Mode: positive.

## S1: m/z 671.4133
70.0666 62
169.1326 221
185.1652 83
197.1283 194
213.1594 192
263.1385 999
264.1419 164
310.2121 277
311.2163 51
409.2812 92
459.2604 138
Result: C35H55N6O7+; most likely C35H54N6O7 as [M+H]+. No structure assigned. Confidence 0.99. Elutes at 4.1 min.
Peak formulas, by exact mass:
169.1326 = C9H17N2O+
185.1652 = C10H21N2O+
197.1283 = C10H17N2O2+
213.1594 = C11H21N2O2+
263.1385 = C14H19N2O3+
310.2121 = C16H28N3O3+
409.2812 = C21H37N4O4+
459.2604 = C24H35N4O5+

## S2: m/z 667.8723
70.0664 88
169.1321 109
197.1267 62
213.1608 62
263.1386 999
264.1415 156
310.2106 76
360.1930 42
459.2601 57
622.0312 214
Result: No confident match or formula. Elutes at 4.1 min.

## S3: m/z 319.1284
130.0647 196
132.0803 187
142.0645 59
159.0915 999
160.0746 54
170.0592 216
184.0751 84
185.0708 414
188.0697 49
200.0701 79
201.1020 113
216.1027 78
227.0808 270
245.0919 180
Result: C16H19N2O5+; most likely C16H18N2O5 as [M+H]+. No structure assigned. Class: Carboxylic acids and derivatives. Confidence 0.99. Elutes at 4.2 min.
Possible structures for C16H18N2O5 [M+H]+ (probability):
CCOC(=O)C(Cc1c[nH]c2ccccc12)NC(=O)CC(=O)O (in silico) (0.19)
not listed (0.81)
Peak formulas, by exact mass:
130.0647 = C9H8N+
132.0803 = C9H10N+
142.0645 = C10H8N+
159.0915 = C10H11N2+
160.0746 = C10H10NO+
170.0592 = C11H8NO+
184.0751 = C12H10NO+
185.0708 = C11H9N2O+
188.0697 = C11H10NO2+
200.0701 = C12H10NO2+
201.1020 = C12H13N2O+
227.0808 = C13H11N2O2+
245.0919 = C13H13N2O3+

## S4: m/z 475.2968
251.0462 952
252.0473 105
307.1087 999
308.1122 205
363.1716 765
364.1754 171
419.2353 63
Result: C28H44O4P+; most likely C28H43O4P as [M+H]+. No structure assigned. Class: Organic phosphoric acids and derivatives. Confidence 0.90. Elutes at 8.0 min.
Possible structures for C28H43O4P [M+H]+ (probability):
bis(2,4-ditert-butylphenyl) hydrogen phosphate, CC(C)(C)c1ccc(OP(=O)(O)Oc2ccc(C(C)(C)C)cc2C(C)(C)C)c(C(C)(C)C)c1 (0.30)
bis(2,6-ditert-butylphenyl) hydrogen phosphate, CC(C)(C)c1cccc(C(C)(C)C)c1OP(=O)(O)Oc1c(C(C)(C)C)cccc1C(C)(C)C (0.07)
CC(C)(C)CC(C)(C)c1ccc(OP(=O)(O)Oc2ccc(C(C)(C)CC(C)(C)C)cc2)cc1 (0.04)
bis(3,5-ditert-butylphenyl) hydrogen phosphate, CC(C)(C)c1cc(OP(=O)(O)Oc2cc(C(C)(C)C)cc(C(C)(C)C)c2)cc(C(C)(C)C)c1 (0.03)
not listed (0.56)
Peak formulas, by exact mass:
251.0462 = C12H12O4P+
307.1087 = C16H20O4P+
363.1716 = C20H28O4P+
419.2353 = C24H36O4P+

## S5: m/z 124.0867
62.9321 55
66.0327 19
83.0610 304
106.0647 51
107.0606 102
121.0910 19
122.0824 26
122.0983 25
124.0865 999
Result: Ion formula C6H10N3+; adduct and structure open. Class: Diazines. Confidence 1.00. Elutes at 12.2 min.
Peak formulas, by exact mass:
66.0327 = C4H4N+
83.0610 = C4H7N2+
107.0606 = C6H7N2+

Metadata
Source given for the study: food metagenome
Mass spectrometer: maXis
Sample: strain: apple variety Ribston Pippen; method: C18 reverse phase, positive ESI, maXis Impact HD; latitude and longitude as deposited: 33.07 N, 116.59 W; material: supernatant from fermenting juice; time: day 10 of fermentation; extract: methanol
Project: GFOP - Food - Plate1-26;28
